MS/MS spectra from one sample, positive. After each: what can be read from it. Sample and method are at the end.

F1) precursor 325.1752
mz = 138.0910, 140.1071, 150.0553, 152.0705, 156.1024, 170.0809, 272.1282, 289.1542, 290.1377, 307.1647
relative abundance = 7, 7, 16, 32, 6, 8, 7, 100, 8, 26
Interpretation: C16H25N2O5+; most likely C16H24N2O5 as [M+H]+. No structure assigned. RT 581 s.
Fragment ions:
  m/z 307.1647 C16H23N2O4+ loss of H2O
  m/z 290.1377 C16H20NO4+ loss of H2O + NH3
  m/z 289.1542 C16H21N2O3+ loss of 2 H2O
  m/z 272.1282 C16H18NO3+ loss of 2 H2O + NH3
  m/z 170.0809 C8H12NO3+
  m/z 156.1024 C8H14NO2+
  m/z 152.0705 C8H10NO2+
  m/z 150.0553 C8H8NO2+
  m/z 140.1071 C8H14NO+
  m/z 138.0910 C8H12NO+

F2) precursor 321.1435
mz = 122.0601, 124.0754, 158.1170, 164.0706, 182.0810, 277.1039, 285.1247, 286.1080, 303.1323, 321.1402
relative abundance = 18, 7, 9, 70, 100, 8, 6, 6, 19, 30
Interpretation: Ion formula C16H21N2O5+; adduct and structure open. RT 586 s.
Fragment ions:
  m/z 286.1080 C16H16NO4+ loss of H2O + NH3
  m/z 182.0810 C9H12NO3+
  m/z 164.0706 C9H10NO2+
  m/z 158.1170 C8H16NO2+
  m/z 124.0754 C7H10NO+
  m/z 122.0601 C7H8NO+

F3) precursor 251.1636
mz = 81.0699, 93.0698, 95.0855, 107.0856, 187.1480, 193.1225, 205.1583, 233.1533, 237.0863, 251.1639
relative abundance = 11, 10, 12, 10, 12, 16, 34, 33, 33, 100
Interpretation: Ion formula C15H23O3+; adduct and structure open. RT 588 s.
Fragment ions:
  m/z 251.1639 C15H23O3+ precursor
  m/z 233.1533 C15H21O2+ loss of H2O
  m/z 205.1583 C14H21O+ loss of CH2O2
  m/z 193.1225 C12H17O2+ loss of C3H6O
  m/z 187.1480 C14H19+ loss of CH2O2 + H2O
  m/z 107.0856 C8H11+
  m/z 95.0855 C7H11+
  m/z 93.0698 C7H9+
  m/z 81.0699 C6H9+

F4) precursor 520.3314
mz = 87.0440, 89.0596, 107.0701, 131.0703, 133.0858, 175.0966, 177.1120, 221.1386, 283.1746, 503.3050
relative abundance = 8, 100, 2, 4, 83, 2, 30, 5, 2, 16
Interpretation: Neutral formula C22H46O12 ([M+NH4]+); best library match undecaethylene glycol, SMILES OCCOCCOCCOCCOCCOCCOCCOCCOCCOCCOCCO. Belongs to Organic oxygen compounds > Organooxygen compounds. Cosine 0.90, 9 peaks. RT 578 s.
Fragment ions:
  m/z 503.3050 C22H47O12+ loss of NH3
  m/z 221.1386 C10H21O5+ from *CCOCCOCCOCCOCCO
  m/z 177.1120 C8H17O4+ from *CCOCCOCCOCCO
  m/z 175.0966 C8H15O4+
  m/z 133.0858 C6H13O3+ from *CCOCCOCCO
  m/z 131.0703 C6H11O3+
  m/z 89.0596 C4H9O2+ from *CCOCCO
  m/z 87.0440 C4H7O2+

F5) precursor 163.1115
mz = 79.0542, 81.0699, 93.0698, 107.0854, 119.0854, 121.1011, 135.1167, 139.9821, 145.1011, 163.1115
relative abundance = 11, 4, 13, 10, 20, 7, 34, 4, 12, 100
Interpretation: Ion formula C11H15O+; adduct and structure open. RT 578 s.
Fragment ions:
  m/z 163.1115 C11H15O+ precursor
  m/z 145.1011 C11H13+ loss of H2O
  m/z 135.1167 C10H15+ loss of CO
  m/z 121.1011 C9H13+ loss of C2H2O
  m/z 119.0854 C9H11+ loss of C2H4O
  m/z 107.0854 C8H11+ loss of C3H4O
  m/z 93.0698 C7H9+ loss of C4H6O
  m/z 81.0699 C6H9+ loss of C5H6O
  m/z 79.0542 C6H7+ loss of C5H8O

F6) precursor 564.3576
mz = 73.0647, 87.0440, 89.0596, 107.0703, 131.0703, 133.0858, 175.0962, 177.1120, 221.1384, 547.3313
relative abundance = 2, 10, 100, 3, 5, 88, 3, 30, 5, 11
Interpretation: C24H50O13, seen as [M+NH4]+. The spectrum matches dodecaethylene glycol, OCCOCCOCCOCCOCCOCCOCCOCCOCCOCCOCCOCCO (MSI level 2). RT 588 s.
Fragment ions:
  m/z 547.3313 C24H51O13+ loss of NH3
  m/z 221.1384 C10H21O5+ from *CCOCCOCCOCCOCCO
  m/z 177.1120 C8H17O4+ from *CCOCCOCCOCCO
  m/z 175.0962 C8H15O4+
  m/z 133.0858 C6H13O3+ from *CCOCCOCCO
  m/z 131.0703 C6H11O3+
  m/z 89.0596 C4H9O2+ from *CCOCCO
  m/z 87.0440 C4H7O2+
  m/z 73.0647 C4H9O+

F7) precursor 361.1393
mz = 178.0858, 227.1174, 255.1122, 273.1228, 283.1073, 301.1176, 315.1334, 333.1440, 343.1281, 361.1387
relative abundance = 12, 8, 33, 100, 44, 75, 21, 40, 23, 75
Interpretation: C18H21N2O6+; most likely C18H20N2O6 as [M+H]+. No structure assigned. RT 580 s.
Fragment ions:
  m/z 361.1387 C18H21N2O6+ precursor
  m/z 343.1281 C18H19N2O5+ loss of H2O
  m/z 333.1440 C17H21N2O5+ loss of CO
  m/z 315.1334 C17H19N2O4+ loss of CH2O2
  m/z 301.1176 C16H17N2O4+ loss of C2H4O2
  m/z 283.1073 C16H15N2O3+ loss of C2H6O3
  m/z 273.1228 C15H17N2O3+ loss of C3H4O3
  m/z 255.1122 C15H15N2O2+
  m/z 227.1174 C14H15N2O+
  m/z 178.0858 C10H12NO2+
Possible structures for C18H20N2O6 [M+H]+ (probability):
  CC1=C(CCC(=O)O)C(=Cc2[nH]c(C=O)c(C)c2CCC(=O)O)NC1=O (in silico) (9%)
  Cc1c(-c2[nH]c(C=O)c(CCC(=O)O)c2C)[nH]c(C=O)c1CCC(=O)O (in silico) (3%)
  Cc1c(C=O)[nH]c(-c2[nH]c(C=O)c(C)c2CCC(=O)O)c1CCC(=O)O (in silico) (3%)
  none of these (85%)

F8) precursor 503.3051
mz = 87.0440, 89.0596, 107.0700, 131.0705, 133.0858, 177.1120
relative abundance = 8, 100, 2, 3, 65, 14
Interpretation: [M+H]+, C22H46O12, OCCOCCOCCOCCOCCOCCOCCOCCOCCOCCOCCO, undecaethylene glycol [level 2]. Belongs to Organic oxygen compounds / Organooxygen compounds. May be an in-source fragment of F4. RT 578 s.
Fragment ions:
  m/z 177.1120 C8H17O4+ from *CCOCCOCCOCCO
  m/z 133.0858 C6H13O3+ from *CCOCCOCCO
  m/z 131.0705 C6H11O3+
  m/z 107.0700 C4H11O3+ from *OCCOCCO
  m/z 89.0596 C4H9O2+ from *CCOCCO
  m/z 87.0440 C4H7O2+

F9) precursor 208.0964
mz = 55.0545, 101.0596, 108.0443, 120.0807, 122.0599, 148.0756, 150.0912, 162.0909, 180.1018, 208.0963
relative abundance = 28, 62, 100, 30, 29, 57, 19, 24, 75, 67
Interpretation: Ion formula C11H14NO3+; adduct and structure open. RT 588 s.
Fragment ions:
  m/z 208.0963 C11H14NO3+ precursor
  m/z 180.1018 C10H14NO2+ loss of CO
  m/z 162.0909 C10H12NO+ loss of CH2O2
  m/z 150.0912 C9H12NO+ loss of C2H2O2
  m/z 148.0756 C9H10NO+ loss of C2H4O2
  m/z 122.0599 C7H8NO+ loss of C4H6O2
  m/z 120.0807 C8H10N+ loss of C3H4O3
  m/z 108.0443 C6H6NO+
  m/z 101.0596 C5H9O2+
  m/z 55.0545 C4H7+
Possible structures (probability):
  5-[2-formyl-5-(hydroxymethyl)pyrrol-1-yl]pentanoic acid, O=Cc1ccc(CO)n1CCCCC(=O)O as [M+H-H2O]+ (in silico) (6%)
  CC(C)C1C(=O)OCc2ccc(C=O)n21 as [M+H]+ (6%)
  CC(CC(=O)O)Cn1c(C=O)ccc1CO as [M+H-H2O]+ (in silico) (3%)
  none of these (85%)

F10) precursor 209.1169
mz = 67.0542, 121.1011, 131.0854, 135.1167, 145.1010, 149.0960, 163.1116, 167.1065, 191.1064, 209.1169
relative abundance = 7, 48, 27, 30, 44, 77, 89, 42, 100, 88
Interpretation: Ion formula C12H17O3+; adduct and structure open. RT 578 s.
Fragment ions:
  m/z 209.1169 C12H17O3+ precursor
  m/z 191.1064 C12H15O2+ loss of H2O
  m/z 167.1065 C10H15O2+ loss of C2H2O
  m/z 163.1116 C11H15O+ loss of CH2O2
  m/z 149.0960 C10H13O+ loss of C2H4O2
  m/z 145.1010 C11H13+ loss of CH2O2 + H2O
  m/z 135.1167 C10H15+ loss of C2H2O3
  m/z 131.0854 C10H11+ loss of C2H6O3
  m/z 121.1011 C9H13+ loss of C3H4O3
  m/z 67.0542 C5H7+

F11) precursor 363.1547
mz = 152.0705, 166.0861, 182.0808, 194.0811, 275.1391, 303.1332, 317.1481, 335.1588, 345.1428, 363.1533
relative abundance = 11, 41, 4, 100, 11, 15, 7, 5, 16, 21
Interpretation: Best ion formula, uncertain: C18H23N2O6+. RT 583 s.
Fragment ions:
  m/z 363.1533 C18H23N2O6+ precursor
  m/z 335.1588 C17H23N2O5+ loss of CO
  m/z 317.1481 C17H21N2O4+ loss of CH2O2
  m/z 303.1332 C16H19N2O4+ loss of C2H4O2
  m/z 275.1391 C15H19N2O3+ loss of C3H4O3
  m/z 194.0811 C10H12NO3+
  m/z 166.0861 C9H12NO2+
  m/z 152.0705 C8H10NO2+

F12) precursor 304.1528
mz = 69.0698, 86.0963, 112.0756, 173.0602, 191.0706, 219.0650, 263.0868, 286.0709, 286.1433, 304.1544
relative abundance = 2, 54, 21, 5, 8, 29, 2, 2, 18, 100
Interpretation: C17H22NO4+; most likely C17H21NO4 as [M+H]+. No structure assigned. RT 585 s.
Fragment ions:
  m/z 304.1544 C17H22NO4+ precursor
  m/z 286.1433 C17H20NO3+ loss of H2O
  m/z 219.0650 C12H11O4+ loss of C5H11N
  m/z 191.0706 C11H11O3+
  m/z 173.0602 C11H9O2+
  m/z 112.0756 C6H10NO+
  m/z 86.0963 C5H12N+

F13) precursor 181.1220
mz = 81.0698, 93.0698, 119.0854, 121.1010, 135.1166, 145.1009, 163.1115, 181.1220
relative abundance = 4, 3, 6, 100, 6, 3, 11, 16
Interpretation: C11H17O2+; most likely C11H16O2 as [M+H]+. No structure assigned. RT 579 s.
Fragment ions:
  m/z 181.1220 C11H17O2+ precursor
  m/z 163.1115 C11H15O+ loss of H2O
  m/z 135.1166 C10H15+ loss of CH2O2
  m/z 121.1010 C9H13+ loss of C2H4O2
  m/z 119.0854 C9H11+ loss of C2H6O2

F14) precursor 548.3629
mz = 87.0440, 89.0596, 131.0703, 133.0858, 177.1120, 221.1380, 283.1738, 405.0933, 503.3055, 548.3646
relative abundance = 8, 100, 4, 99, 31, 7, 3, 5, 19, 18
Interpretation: C24H54NO12+; most likely C24H50O12 as [M+NH4]+. No structure assigned. RT 578 s.
Fragment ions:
  m/z 548.3646 C24H54NO12+ precursor
  m/z 503.3055 C22H47O12+ loss of C2H7N
  m/z 221.1380 C10H21O5+
  m/z 177.1120 C8H17O4+
  m/z 133.0858 C6H13O3+
  m/z 131.0703 C6H11O3+
  m/z 89.0596 C4H9O2+
  m/z 87.0440 C4H7O2+
Possible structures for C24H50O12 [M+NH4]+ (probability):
  CCOCCOCCOCCOCCOCCOCCOCCOCCOCCOCCOCCO (in silico) (13%)
  none of these (87%)

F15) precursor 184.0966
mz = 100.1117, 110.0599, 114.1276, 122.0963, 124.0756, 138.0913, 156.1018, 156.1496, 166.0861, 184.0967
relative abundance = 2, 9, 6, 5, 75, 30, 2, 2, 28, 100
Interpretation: C9H14NO3+; most likely C9H13NO3 as [M+H]+. No structure assigned. RT 580 s.
Fragment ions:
  m/z 184.0967 C9H14NO3+ precursor
  m/z 166.0861 C9H12NO2+ loss of H2O
  m/z 138.0913 C8H12NO+ loss of CH2O2
  m/z 124.0756 C7H10NO+ loss of C2H4O2
  m/z 122.0963 C8H12N+ loss of CH2O3
  m/z 110.0599 C6H8NO+ loss of C3H6O2
Possible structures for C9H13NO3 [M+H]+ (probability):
  CC1(C)OC(=O)C2C(=O)NCCC21 (7%)
  O=C(O)CC12CCCN1C(=O)CC2 (in silico) (4%)
  none of these (89%)

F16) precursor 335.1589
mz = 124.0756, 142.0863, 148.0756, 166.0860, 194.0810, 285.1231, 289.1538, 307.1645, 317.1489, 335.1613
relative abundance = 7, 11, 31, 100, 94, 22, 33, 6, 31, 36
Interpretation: Ion formula C17H23N2O5+; adduct and structure open. RT 584 s.
Fragment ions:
  m/z 335.1613 C17H23N2O5+ precursor
  m/z 317.1489 C17H21N2O4+ loss of H2O
  m/z 307.1645 C16H23N2O4+ loss of CO
  m/z 289.1538 C16H21N2O3+ loss of CH2O2
  m/z 285.1231 C16H17N2O3+ loss of CH6O2
  m/z 194.0810 C10H12NO3+
  m/z 166.0860 C9H12NO2+
  m/z 148.0756 C9H10NO+
  m/z 142.0863 C7H12NO2+
  m/z 124.0756 C7H10NO+

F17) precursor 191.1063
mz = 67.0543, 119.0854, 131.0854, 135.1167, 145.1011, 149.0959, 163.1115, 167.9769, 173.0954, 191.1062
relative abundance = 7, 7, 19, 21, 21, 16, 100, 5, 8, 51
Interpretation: Ion formula C12H15O2+; adduct and structure open. RT 590 s.
Fragment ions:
  m/z 191.1062 C12H15O2+ precursor
  m/z 173.0954 C12H13O+ loss of H2O
  m/z 163.1115 C11H15O+ loss of CO
  m/z 149.0959 C10H13O+ loss of C2H2O
  m/z 145.1011 C11H13+ loss of CH2O2
  m/z 135.1167 C10H15+ loss of C2O2
  m/z 131.0854 C10H11+ loss of C2H4O2
  m/z 119.0854 C9H11+ loss of C3H4O2
  m/z 67.0543 C5H7+

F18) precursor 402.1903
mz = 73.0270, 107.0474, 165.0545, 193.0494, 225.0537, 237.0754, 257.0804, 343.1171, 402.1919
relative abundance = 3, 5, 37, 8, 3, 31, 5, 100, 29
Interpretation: Best ion formula, uncertain: C22H28NO6+. RT 585 s.
Fragment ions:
  m/z 402.1919 C22H28NO6+ precursor
  m/z 343.1171 C19H19O6+ loss of C3H9N
  m/z 257.0804 C15H13O4+
  m/z 237.0754 C12H13O5+
  m/z 193.0494 C10H9O4+
  m/z 165.0545 C9H9O3+

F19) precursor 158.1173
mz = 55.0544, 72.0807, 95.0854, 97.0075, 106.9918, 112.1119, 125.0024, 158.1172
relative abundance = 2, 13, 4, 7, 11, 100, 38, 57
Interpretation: Ion formula C8H16NO2+; adduct and structure open. Class: Carboxylic acids and derivatives. RT 590 s.
Fragment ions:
  m/z 158.1172 C8H16NO2+ precursor
  m/z 112.1119 C7H14N+ loss of CH2O2
  m/z 72.0807 C4H10N+ loss of C4H6O2
Possible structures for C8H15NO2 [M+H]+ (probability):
  2-aminooct-5-enoic acid, CCC=CCCC(N)C(=O)O (14%)
  5-propylpyrrolidine-2-carboxylic acid, CCCC1CCC(C(=O)O)N1 (4%)
  none of these (82%)

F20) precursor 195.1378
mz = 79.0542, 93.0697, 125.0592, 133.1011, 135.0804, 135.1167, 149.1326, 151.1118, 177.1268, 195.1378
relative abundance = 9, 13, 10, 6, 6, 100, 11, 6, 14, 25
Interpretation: Ion formula C12H19O2+; adduct and structure open. RT 580 s.
Fragment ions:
  m/z 195.1378 C12H19O2+ precursor
  m/z 177.1268 C12H17O+ loss of H2O
  m/z 151.1118 C10H15O+ loss of C2H4O
  m/z 149.1326 C11H17+ loss of CH2O2
  m/z 135.1167 C10H15+ loss of C2H4O2
  m/z 135.0804 C9H11O+ loss of C3H8O
  m/z 133.1011 C10H13+ loss of C2H6O2
  m/z 125.0592 C7H9O2+ loss of C5H10
  m/z 93.0697 C7H9+
  m/z 79.0542 C6H7+

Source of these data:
Species: Homo sapiens
Material: stool
Method: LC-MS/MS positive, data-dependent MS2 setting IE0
Extract: lyophilized
Treatment: omnivore diet
Project: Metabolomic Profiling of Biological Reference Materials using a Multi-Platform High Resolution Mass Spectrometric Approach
Tags: Metabolomics, Biofluid
